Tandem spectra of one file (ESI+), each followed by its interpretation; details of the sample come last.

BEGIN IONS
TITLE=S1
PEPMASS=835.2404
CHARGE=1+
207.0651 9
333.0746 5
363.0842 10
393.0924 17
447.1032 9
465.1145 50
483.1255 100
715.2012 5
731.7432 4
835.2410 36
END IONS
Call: Assigned ions: 483.1255 C23H24NaO10+, 465.1145 C23H22NaO9+, 363.0842 C19H16NaO6+, 207.0651 C11H11O4+. Ion C40H44NaO18+, likely [M+Na]+ of C40H44O18; structure open. Class: Flavonoids. (p = 0.99). Elutes at 5.7 min.

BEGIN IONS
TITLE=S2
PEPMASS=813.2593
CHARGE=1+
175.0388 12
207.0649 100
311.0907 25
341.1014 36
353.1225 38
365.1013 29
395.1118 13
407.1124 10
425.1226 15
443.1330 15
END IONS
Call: Ion C40H45O18+, likely [M+H]+ of C40H44O18; structure open. Class: Flavonoids. (p = 0.98). Elutes at 5.6 min.

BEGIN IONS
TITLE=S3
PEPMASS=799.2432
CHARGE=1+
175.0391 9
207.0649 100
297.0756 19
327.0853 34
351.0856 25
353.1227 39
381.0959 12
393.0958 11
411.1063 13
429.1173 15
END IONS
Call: Main product ions: 353.1227 C17H21O8+, 327.0853 C18H15O6+, 207.0649 C11H11O4+. Ion C39H43O18+, likely [M+H]+ of C39H42O18; structure open. Class: Flavonoids. (p = 0.99). Elutes at 5.0 min.

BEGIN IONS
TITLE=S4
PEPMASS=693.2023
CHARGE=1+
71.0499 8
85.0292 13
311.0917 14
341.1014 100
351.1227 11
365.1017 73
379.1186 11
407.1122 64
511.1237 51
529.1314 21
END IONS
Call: Assigned ions: 511.1237 C26H23O11+, 407.1122 C23H19O7+, 365.1017 C21H17O6+, 341.1014 C19H17O6+, 311.0917 C18H15O5+, 85.0292 C4H5O2+. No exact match. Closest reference: embinin, COc1ccc(-c2cc(=O)c3c(O)c(C4OC(CO)C(O)C(O)C4OC4OC(C)C(O)C(O)C4O)c(OC)cc3o2)cc1 ([M+H]+ 607.2021), shifted by +86.0004 (+C3H2O3). That gives C32H36O17 ([M+H]+). Treat the relationship as a lead only. Elutes at 5.3 min.

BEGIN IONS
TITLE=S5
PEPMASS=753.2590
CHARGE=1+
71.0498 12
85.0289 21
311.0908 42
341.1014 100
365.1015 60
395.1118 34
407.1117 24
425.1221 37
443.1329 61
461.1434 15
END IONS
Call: Peaks explained: 443.1329 C23H23O9+, 425.1221 C23H21O8+, 395.1118 C22H19O7+, 365.1015 C21H17O6+, 341.1014 C19H17O6+, 311.0908 C18H15O5+. Ion C35H45O18+, likely [M+H]+ of C35H44O18; structure open. Class: Flavonoids. (p = 0.99). Elutes at 5.1 min.

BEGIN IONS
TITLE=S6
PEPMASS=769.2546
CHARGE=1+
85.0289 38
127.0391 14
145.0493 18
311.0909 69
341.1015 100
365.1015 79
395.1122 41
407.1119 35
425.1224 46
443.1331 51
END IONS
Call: Main product ions: 443.1331 C23H23O9+, 365.1015 C21H17O6+, 341.1015 C19H17O6+, 311.0909 C18H15O5+. Ion C35H45O19+, likely [M+H]+ of C35H44O19; structure open. Class: Flavonoids. (p = 0.98). Elutes at 4.9 min.
Chance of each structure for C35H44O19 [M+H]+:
- COc1ccc(-c2cc(=O)c3c(O)c(C4OC(CO)C(O)C(O)C4OC4OC(CO)C(O)C(O)C4OC4OC(C)C(O)C(O)C4O)c(OC)cc3o2)cc1 (in silico) 0.06
- COc1ccc(-c2cc(=O)c3c(O)c(C4OC(CO)C(O)C(OC5OC(CO)C(O)C(O)C5O)C4OC4OC(C)C(O)C(O)C4O)c(OC)cc3o2)cc1 (in silico) 0.06
- something else 0.88

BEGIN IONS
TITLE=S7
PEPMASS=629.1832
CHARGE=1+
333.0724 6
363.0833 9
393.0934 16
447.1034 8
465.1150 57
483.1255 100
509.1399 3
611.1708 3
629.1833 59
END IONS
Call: embinin, COc1ccc(-c2cc(=O)c3c(O)c(C4OC(CO)C(O)C(O)C4OC4OC(C)C(O)C(O)C4O)c(OC)cc3o2)cc1 or a close isomer (C29H34O14, [M+Na]+). Class: Flavonoids. (p = 0.96). Elutes at 5.1 min.
Chance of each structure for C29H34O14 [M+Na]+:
- embinin, COc1ccc(-c2cc(=O)c3c(O)c(C4OC(CO)C(O)C(O)C4OC4OC(C)C(O)C(O)C4O)c(OC)cc3o2)cc1 0.38
- something else 0.62

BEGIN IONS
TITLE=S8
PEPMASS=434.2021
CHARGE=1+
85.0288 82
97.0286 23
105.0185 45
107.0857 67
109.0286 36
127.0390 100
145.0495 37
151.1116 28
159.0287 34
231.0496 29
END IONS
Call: Main product ions: 145.0495 C6H9O4+, 127.0390 C6H7O3+, 105.0185 C3H5O4+, 85.0288 C4H5O2+. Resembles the [M+NH4]+ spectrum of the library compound (Cc1cc(OC2OC(COC(=O)CC(=O)O)C(O)C(O)C2O)c(C(C)C)cc1O, m/z 432.1864); the precursor differs by +H2. So [M+NH4]+ of C19H28O10. The link is tentative. Elutes at 5.0 min.

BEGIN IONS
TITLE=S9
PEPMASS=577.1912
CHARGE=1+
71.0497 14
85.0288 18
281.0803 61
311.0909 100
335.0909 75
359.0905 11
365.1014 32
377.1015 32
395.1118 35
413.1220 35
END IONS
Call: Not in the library, but it fragments like embinin (COc1ccc(-c2cc(=O)c3c(O)c(C4OC(CO)C(O)C(O)C4OC4OC(C)C(O)C(O)C4O)c(OC)cc3o2)cc1) offset by -30.0106 = -CH2O. Ion C28H33O13+, neutral C28H32O13. Elutes at 5.0 min.

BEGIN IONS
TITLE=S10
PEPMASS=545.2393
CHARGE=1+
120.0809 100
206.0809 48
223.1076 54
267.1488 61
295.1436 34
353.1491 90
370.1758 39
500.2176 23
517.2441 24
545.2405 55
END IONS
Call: Fragments: 353.1491 C20H21N2O4+, 267.1488 C17H19N2O+, 223.1076 C11H15N2O3+, 120.0809 C8H10N+. Ion C30H33N4O6+, likely [M+H]+ of C30H32N4O6; structure open. (p = 0.98). Elutes at 5.0 min.

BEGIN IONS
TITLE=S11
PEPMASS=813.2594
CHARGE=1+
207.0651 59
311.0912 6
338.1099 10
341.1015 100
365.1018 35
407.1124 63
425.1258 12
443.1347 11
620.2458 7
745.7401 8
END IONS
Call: Peaks explained: 443.1347 C23H23O9+, 425.1258 C23H21O8+, 407.1124 C23H19O7+, 365.1018 C21H17O6+, 341.1015 C19H17O6+, 207.0651 C11H11O4+. Ion C40H45O18+, likely [M+H]+ of C40H44O18; structure open. Class: Flavonoids. (p = 0.93). Elutes at 6.2 min.

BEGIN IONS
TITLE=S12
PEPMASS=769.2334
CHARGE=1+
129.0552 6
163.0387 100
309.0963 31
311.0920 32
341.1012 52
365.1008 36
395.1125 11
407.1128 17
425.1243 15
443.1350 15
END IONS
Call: Assigned ions: 341.1012 C19H17O6+, 163.0387 C9H7O3+. Ion C38H41O17+, likely [M+H]+ of C38H40O17; structure open. Class: Flavonoids. (p = 0.94). Elutes at 5.4 min.

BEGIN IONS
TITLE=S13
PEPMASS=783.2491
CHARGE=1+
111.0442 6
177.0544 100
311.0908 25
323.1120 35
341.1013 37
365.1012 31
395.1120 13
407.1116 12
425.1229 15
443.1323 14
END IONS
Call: Ion C39H43O17+, likely [M+H]+ of C39H42O17; structure open. Class: Flavonoids. (p = 0.99). Elutes at 5.7 min.
Chance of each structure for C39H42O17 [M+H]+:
- COc1ccc(-c2cc(=O)c3c(O)c(C4OC(CO)C(O)C(O)C4OC4OC(C)C(OC(=O)C=Cc5ccc(O)c(OC)c5)C(O)C4O)c(OC)cc3o2)cc1 (in silico) 0.09
- COc1ccc(-c2cc(=O)c3c(O)c(C4OC(CO)C(O)C(O)C4OC4OC(C)C(O)C(O)C4OC(=O)C=Cc4ccc(O)c(OC)c4)c(OC)cc3o2)cc1 (in silico) 0.03
- something else 0.88

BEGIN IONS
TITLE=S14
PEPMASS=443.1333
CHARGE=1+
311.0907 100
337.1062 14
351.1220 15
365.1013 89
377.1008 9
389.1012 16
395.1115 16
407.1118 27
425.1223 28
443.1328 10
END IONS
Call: Main product ions: 425.1223 C23H21O8+, 407.1118 C23H19O7+, 395.1115 C22H19O7+, 389.1012 C23H17O6+, 365.1013 C21H17O6+, 311.0907 C18H15O5+. Composition C23H23O9+; not identified further. Possibly formed in the source. (p = 0.99). Elutes at 5.1 min.

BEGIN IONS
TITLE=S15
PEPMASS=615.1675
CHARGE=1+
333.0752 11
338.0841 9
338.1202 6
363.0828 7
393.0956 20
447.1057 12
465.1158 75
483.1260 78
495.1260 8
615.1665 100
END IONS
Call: Fragment formulas: 495.1260 C24H24NaO10+, 483.1260 C23H24NaO10+, 465.1158 C23H22NaO9+, 363.0828 C19H16NaO6+. Ion C28H32NaO14+, likely [M+Na]+ of C28H32O14; structure open. Class: Flavonoids. (p = 0.98). Elutes at 5.2 min.

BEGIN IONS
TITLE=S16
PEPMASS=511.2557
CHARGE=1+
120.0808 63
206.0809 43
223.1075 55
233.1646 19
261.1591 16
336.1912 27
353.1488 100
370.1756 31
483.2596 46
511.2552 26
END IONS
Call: Main product ions: 353.1488 C20H21N2O4+, 120.0808 C8H10N+. Ion C27H35N4O6+, likely [M+H]+ of C27H34N4O6; structure open. Class: Carboxylic acids and derivatives. (p = 1.00). Elutes at 4.8 min.

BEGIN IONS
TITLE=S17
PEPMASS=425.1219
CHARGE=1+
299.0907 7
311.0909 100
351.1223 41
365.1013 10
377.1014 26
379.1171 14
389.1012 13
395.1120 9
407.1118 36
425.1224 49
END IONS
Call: Fragments: 407.1118 C23H19O7+, 389.1012 C23H17O6+, 379.1171 C22H19O6+, 377.1014 C22H17O6+, 351.1223 C21H19O5+, 311.0909 C18H15O5+. Composition C23H21O8+; not identified further. Possibly formed in the source. (p = 0.99). Elutes at 5.1 min.

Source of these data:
Source: Anthurium andraeanum
MS platform: Orbitrap Fusion
Setting: botanical garden, adult live plants
Material: flower
Project: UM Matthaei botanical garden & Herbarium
